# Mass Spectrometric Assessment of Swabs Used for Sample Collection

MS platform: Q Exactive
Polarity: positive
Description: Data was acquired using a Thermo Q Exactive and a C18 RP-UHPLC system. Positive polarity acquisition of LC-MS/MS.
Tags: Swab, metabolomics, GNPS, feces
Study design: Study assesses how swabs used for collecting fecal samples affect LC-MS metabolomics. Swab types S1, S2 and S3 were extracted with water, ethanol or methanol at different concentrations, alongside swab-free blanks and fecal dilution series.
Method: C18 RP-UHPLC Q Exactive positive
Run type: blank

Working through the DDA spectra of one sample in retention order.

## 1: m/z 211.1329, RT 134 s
99.0441 / 100 <C5H7O2+>; 95.0492 / 36 <C6H7O+>; 153.0913 / 33 <C9H13O2+>; 109.0649 / 29 <C7H9O+>; 169.1223 / 25 <C10H17O2+>; 135.0804 / 24 <C9H11O+>; 133.1014 / 17 <C10H13+>; 93.0700 / 17 <C7H9+>; 193.1226 / 17 <C12H17O2+>; 151.1119 / 16 <C10H15O+>
71.0495 / 12 <C4H7O+>; 193.0849 / 11; 149.0600 / 11 <C9H9O2+>; 165.0909 / 11 <C10H13O2+>; 175.1124 / 9 <C12H15O+>; 123.0805 / 9 <C8H11O+>; 211.1329 / 9 <C12H19O3+ (precursor)>; 95.0855 / 8 <C7H11+>; 105.0335 / 7 <C7H5O+>; 147.0804 / 7 <C10H11O+>
81.0699 / 7 <C6H9+>; 107.0857 / 7 <C8H11+>; 151.0756 / 7 <C9H11O2+>; 119.0856 / 6 <C9H11+>; 165.1271 / 6 <C11H17O+>; 175.0752 / 6; 193.0493 / 6; 111.0803 / 6 <C7H11O+>
Annotation: The ion is C12H19O3+.

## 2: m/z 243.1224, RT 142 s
123.0803 / 100 <C8H11O+>; 149.0961 / 81 <C10H13O+>; 207.1378 / 80; 95.0491 / 77 <C6H7O+>; 99.0440 / 52 <C5H7O2+>; 95.0855 / 35 <C7H11+>; 153.0910 / 34 <C9H13O2+>; 109.1012 / 33 <C8H13+>; 109.0648 / 31 <C7H9O+>; 151.0753 / 29 <C9H11O2+>
81.0700 / 28 <C6H9+>; 125.0959 / 28 <C8H13O+>; 107.0854 / 25 <C8H11+>; 101.0597 / 24 <C5H9O2+>; 141.0910 / 22 <C8H13O2+>; 143.1065 / 21 <C8H15O2+>; 105.0699 / 19 <C8H9+>; 243.1219 / 18 <C12H19O5+ (precursor)>; 167.1068 / 17 <C10H15O2+>; 119.0855 / 16 <C9H11+>
121.1013 / 16 <C9H13+>; 71.0493 / 15 <C4H7O+>; 79.0543 / 14 <C6H7+>; 127.0752 / 14 <C7H11O2+>; 187.0967 / 14 <C9H15O4+>; 139.0751 / 12 <C8H11O2+>; 99.0803 / 12 <C6H11O+>; 189.1272 / 12
Annotation: The ion is C12H19O5+.

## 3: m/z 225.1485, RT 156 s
99.0441 / 100 <C5H7O2+>; 207.1379 / 16 <C13H19O2+>; 71.0494 / 15 <C4H7O+>; 109.1012 / 15 <C8H13+>; 123.0804 / 13 <C8H11O+>; 149.0963 / 11 <C10H13O+>; 119.0855 / 11 <C9H11+>; 95.0491 / 10 <C6H7O+>; 125.0961 / 9 <C8H13O+>; 121.1012 / 8 <C9H13+>
107.0855 / 7 <C8H11+>; 109.0649 / 6 <C7H9O+>; 161.0963 / 6 <C11H13O+>; 123.1167 / 6 <C9H15+>; 189.1275 / 6 <C13H17O+>; 139.0753 / 6 <C8H11O2+>; 95.0855 / 6 <C7H11+>; 147.0807 / 6 <C10H11O+>; 137.0960 / 5 <C9H13O+>; 207.1023 / 5
179.1065 / 5 <C11H15O2+>; 123.0442 / 5 <C7H7O2+>; 85.0285 / 5 <C4H5O2+>; 81.0701 / 5 <C6H9+>; 165.1273 / 5 <C11H17O+>; 93.0698 / 5 <C7H9+>; 121.0648 / 4 <C8H9O+>; 225.1459 / 4 <C13H21O3+ (precursor)>
Annotation: Likely formula C13H20O3 ([M+H]+, ion C13H21O3+).

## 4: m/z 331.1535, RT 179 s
151.0754 / 100 <C9H11O2+>; 137.0597 / 56 <C8H9O2+>; 227.1068 / 33 <C15H15O2+>; 189.0909 / 32 <C12H13O2+>; 255.1013 / 31 <C16H15O3+>; 287.1273 / 27 <C17H19O4+>; 163.0755 / 25 <C10H11O2+>; 285.1110 / 20 <C17H17O4+>; 181.0496 / 19 <C9H9O4+>; 253.1223 / 17 <C17H17O2+>
149.0597 / 16 <C9H9O2+>; 195.0805 / 14 <C14H11O+>; 91.0541 / 11 <C7H7+>; 253.0856 / 10 <C16H13O3+>; 119.0492 / 10 <C8H7O+>; 157.0646 / 10 <C11H9O+>; 95.0490 / 8 <C6H7O+>; 129.0700 / 8 <C10H9+>; 161.0597 / 7 <C10H9O2+>; 313.1418 / 7 <C19H21O4+>
88.0757 / 7; 223.0751 / 7; 221.0958 / 7 <C16H13O+>; 165.0909 / 7 <C10H13O2+>; 99.0441 / 7 <C5H7O2+>; 251.1639 / 7; 135.0806 / 6 <C9H11O+>; 225.0915 / 6 <C15H13O2+>
Annotation: The ion is C19H23O5+.

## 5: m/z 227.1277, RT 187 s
227.1279 / 100 <C12H19O4+ (precursor)>; 125.0960 / 58 <C8H13O+>; 97.1012 / 44 <C7H13+>; 189.1120 / 32 <C9H17O4+>; 67.0545 / 16 <C5H7+>; 107.0855 / 16 <C8H11+>; 109.1012 / 13 <C8H13+>; 55.0547 / 13 <C4H7+>; 83.0856 / 10 <C6H11+>; 79.0544 / 9 <C6H7+>
171.1015 / 8 <C9H15O3+>; 81.0700 / 7 <C6H9+>; 135.0804 / 7 <C9H11O+>; 93.0698 / 6 <C7H9+>; 208.1415 / 5; 153.0909 / 4 <C9H13O2+>; 143.1067 / 4 <C8H15O2+>; 83.0492 / 4 <C5H7O+>; 167.1068 / 3 <C10H15O2+>; 69.0337 / 3 <C4H5O+>
69.0702 / 3 <C5H9+>; 123.0805 / 3 <C8H11O+>; 151.1120 / 3 <C10H15O+>; 99.0440 / 2 <C5H7O2+>; 71.0493 / 2 <C4H7O+>; 117.0699 / 2 <C9H9+>; 111.0804 / 2; 127.1117 / 2
Annotation: The ion is C12H19O4+.

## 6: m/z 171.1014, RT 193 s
97.1011 / 100 <C7H13+>; 55.0547 / 83 <C4H7+>; 83.0856 / 58 <C6H11+>; 125.0960 / 27 <C8H13O+>; 107.0854 / 22 <C8H11+>; 79.0543 / 18 <C6H7+>; 81.0700 / 18 <C6H9+>; 69.0701 / 15 <C5H9+>; 67.0545 / 13 <C5H7+>; 69.0337 / 8 <C4H5O+>
55.0183 / 7 <C3H3O+>; 83.0492 / 6 <C5H7O+>; 93.0698 / 5 <C7H9+>; 98.1043 / 3; 135.0803 / 3; 101.0960 / 3; 111.0803 / 2; 59.0495 / 2; 91.0541 / 2; 84.0889 / 2
56.0581 / 1; 85.0648 / 1; 57.0339 / 1; 117.0698 / 1; 109.0648 / 1; 87.0440 / 1; 105.0698 / 1; 89.0709 / 1
Annotation: The ion is C9H15O3+.
